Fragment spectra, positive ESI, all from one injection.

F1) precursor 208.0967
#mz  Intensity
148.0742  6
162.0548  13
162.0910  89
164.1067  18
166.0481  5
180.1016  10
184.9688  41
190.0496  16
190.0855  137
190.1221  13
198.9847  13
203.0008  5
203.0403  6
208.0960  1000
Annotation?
Composition C11H14NO3+; not identified further. It comes off at 0.9 min.

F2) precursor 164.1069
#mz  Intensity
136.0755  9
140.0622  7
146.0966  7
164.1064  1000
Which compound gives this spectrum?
Composition C10H14NO+; not identified further. It comes off at 1.0 min.

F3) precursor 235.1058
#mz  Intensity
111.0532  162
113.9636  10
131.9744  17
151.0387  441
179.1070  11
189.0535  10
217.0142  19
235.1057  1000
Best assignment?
Not annotated. It comes off at 1.2 min.

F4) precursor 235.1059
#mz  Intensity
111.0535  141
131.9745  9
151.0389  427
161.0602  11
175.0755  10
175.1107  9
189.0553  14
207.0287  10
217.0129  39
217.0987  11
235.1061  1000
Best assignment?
Unassigned. It comes off at 1.4 min.

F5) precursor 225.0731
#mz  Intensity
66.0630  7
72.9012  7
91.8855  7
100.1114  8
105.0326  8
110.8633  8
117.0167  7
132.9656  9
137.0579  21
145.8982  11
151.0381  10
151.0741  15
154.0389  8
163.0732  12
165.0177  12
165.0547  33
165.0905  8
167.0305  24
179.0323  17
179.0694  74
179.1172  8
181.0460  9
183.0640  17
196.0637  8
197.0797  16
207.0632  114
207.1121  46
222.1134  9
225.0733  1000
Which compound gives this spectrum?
Ion C9H14NaO5+, likely [M+Na]+ of C9H14O5; structure open. It comes off at 1.5 min.

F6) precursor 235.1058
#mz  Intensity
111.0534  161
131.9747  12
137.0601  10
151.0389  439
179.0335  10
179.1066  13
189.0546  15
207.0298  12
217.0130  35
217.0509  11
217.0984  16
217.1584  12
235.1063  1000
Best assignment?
Unassigned. It comes off at 1.6 min.

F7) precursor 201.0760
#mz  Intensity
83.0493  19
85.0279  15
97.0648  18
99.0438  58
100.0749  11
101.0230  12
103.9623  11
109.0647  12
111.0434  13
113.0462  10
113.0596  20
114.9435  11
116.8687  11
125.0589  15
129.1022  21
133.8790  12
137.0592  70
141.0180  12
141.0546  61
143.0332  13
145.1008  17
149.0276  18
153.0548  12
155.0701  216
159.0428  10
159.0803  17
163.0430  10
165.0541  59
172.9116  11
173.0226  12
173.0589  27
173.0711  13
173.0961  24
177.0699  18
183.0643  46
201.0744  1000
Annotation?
Composition C9H13O5+; not identified further. It comes off at 1.9 min.

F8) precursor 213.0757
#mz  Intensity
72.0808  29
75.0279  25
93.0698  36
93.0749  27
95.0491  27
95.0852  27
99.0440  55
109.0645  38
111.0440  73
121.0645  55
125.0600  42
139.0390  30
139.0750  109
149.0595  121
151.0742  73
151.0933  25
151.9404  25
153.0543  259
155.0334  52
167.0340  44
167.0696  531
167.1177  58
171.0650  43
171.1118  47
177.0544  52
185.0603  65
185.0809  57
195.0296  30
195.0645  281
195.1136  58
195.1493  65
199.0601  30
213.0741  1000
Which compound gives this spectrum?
Ion C10H13O5+, likely [M+H]+ of C10H12O5; structure open. It comes off at 1.9 min.

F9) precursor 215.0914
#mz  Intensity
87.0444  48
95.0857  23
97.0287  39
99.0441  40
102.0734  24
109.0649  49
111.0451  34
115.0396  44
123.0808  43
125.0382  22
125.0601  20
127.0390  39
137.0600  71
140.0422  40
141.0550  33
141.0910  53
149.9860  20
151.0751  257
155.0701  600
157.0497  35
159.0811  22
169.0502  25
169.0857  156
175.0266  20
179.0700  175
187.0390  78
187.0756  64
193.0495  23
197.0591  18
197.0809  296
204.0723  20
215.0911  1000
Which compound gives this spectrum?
Ion C10H15O5+, likely [M+H]+ of C10H14O5; structure open. It comes off at 2.2 min.

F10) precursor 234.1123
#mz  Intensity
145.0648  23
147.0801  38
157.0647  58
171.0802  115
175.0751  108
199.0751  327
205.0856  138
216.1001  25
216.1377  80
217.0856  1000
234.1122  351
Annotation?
Composition C13H16NO3+; not identified further. It comes off at 2.5 min.

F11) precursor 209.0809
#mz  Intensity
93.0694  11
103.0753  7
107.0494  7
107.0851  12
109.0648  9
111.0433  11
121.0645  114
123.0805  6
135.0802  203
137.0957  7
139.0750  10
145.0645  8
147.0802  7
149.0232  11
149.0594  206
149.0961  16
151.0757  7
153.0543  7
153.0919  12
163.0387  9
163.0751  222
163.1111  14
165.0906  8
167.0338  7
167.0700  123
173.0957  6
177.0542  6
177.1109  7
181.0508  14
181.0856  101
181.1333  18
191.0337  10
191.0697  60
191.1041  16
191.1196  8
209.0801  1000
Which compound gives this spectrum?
Composition C11H13O4+; not identified further. It comes off at 2.8 min.

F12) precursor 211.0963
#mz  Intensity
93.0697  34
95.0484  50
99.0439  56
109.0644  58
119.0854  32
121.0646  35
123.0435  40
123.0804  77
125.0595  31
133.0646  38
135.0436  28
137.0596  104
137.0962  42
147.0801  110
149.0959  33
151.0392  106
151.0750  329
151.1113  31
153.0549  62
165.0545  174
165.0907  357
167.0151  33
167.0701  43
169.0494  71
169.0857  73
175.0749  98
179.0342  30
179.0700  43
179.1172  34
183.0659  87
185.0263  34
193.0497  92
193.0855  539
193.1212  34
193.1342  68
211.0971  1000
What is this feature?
Ion C11H15O4+, likely [M+H]+ of C11H14O4; structure open. It comes off at 2.9 min.

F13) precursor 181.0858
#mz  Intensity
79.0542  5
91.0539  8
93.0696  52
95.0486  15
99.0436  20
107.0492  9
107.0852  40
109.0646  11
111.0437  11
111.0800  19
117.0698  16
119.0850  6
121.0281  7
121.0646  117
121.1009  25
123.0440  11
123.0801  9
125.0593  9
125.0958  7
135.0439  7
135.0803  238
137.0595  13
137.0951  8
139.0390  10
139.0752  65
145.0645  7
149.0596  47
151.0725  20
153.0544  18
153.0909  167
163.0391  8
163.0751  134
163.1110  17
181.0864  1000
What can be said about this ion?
Level 3: related to the [M+H-H2O]+ ion of 3,4-dihydroxyphenylglycol, OCC(O)c1ccc(O)c(O)c1, with +C2H4 (+28.0313 Da). That gives C10H13O3+. Treat the relationship as a lead only. It comes off at 3.3 min.

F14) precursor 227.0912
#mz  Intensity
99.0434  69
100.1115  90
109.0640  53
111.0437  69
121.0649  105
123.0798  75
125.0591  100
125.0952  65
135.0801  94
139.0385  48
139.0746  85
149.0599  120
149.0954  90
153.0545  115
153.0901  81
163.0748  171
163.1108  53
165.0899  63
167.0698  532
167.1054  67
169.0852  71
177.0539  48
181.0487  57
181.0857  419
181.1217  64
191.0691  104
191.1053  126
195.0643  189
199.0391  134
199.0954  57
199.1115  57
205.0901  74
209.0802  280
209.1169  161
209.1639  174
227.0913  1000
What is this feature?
Ion C11H15O5+, likely [M+H]+ of C11H14O5; structure open. It comes off at 3.4 min.

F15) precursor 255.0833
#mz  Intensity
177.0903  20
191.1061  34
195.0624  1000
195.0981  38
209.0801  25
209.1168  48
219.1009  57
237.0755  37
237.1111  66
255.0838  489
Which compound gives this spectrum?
Ion C10H16NaO6+, likely [M+Na]+ of C10H16O6; structure open. It comes off at 3.5 min.
Ranked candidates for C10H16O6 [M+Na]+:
  4-acetyloxyoctanedioic acid, CC(=O)OC(CCCC(=O)O)CCC(=O)O, p=0.09
  3-(2-acetyloxypropan-2-yl)pentanedioic acid, CC(=O)OC(C)(C)C(CC(=O)O)CC(=O)O, p=0.04
  none of these, p=0.87

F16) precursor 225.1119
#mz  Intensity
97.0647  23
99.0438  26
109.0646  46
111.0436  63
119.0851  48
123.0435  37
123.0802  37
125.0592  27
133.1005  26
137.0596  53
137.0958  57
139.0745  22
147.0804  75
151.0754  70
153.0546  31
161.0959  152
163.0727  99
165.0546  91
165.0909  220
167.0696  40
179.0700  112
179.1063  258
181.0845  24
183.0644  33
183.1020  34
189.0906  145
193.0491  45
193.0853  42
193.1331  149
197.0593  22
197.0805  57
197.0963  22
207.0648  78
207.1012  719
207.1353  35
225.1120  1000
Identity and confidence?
Ion C12H17O4+, likely [M+H]+ of C12H16O4; structure open. It comes off at 3.8 min.

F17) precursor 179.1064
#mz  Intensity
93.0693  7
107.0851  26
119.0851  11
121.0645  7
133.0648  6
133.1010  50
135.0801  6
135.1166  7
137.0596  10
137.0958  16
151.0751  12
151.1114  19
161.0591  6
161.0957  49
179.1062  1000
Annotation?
Ion C11H15O2+, likely [M+H]+ of C11H14O2; structure open. It comes off at 4.3 min.
Ranked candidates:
  Loliolide, CC1(C)CC(O)CC2(C)OC(=O)C=C12 as [M+H-H2O]+, p=0.19
  4a,7-dimethyl-6,8a-dihydro-5H-chromen-2-one, CC1=CC2OC(=O)C=CC2(C)CC1 as [M+H]+, p=0.04
  none of these, p=0.77

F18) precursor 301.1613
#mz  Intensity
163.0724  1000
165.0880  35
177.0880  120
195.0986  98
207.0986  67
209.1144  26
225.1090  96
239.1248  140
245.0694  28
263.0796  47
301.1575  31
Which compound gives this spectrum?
Ion C11H21N6O4+, likely [M+H]+ of C11H20N6O4; structure open. It comes off at 4.3 min.
Ranked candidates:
  COCNc1nc(N(CO)COC)nc(N(CO)COC)n1 as [M+H-H2O]+, p=0.18
  COCNc1nc(NC(C)=O)nc(N(COC)COC)n1 as [M+H]+, p=0.07
  COCN(CO)c1nc(NCO)nc(N(COC)COC)n1 as [M+H-H2O]+, p=0.06
  COCNc1nc(N(C)COC)nc(N(C=O)COC)n1 as [M+H]+, p=0.04
  none of these, p=0.65

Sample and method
Source given for the study: environmental samples
Instrument: LTQ Orbitrap Elite
Sample metadata: site: Border Field; setting: coastal air; method: LC-MS/MS positive mode, LTQ Orbitrap Elite; material: aerosol; latitude and longitude as deposited: 32.54 N, 117.12 W
Data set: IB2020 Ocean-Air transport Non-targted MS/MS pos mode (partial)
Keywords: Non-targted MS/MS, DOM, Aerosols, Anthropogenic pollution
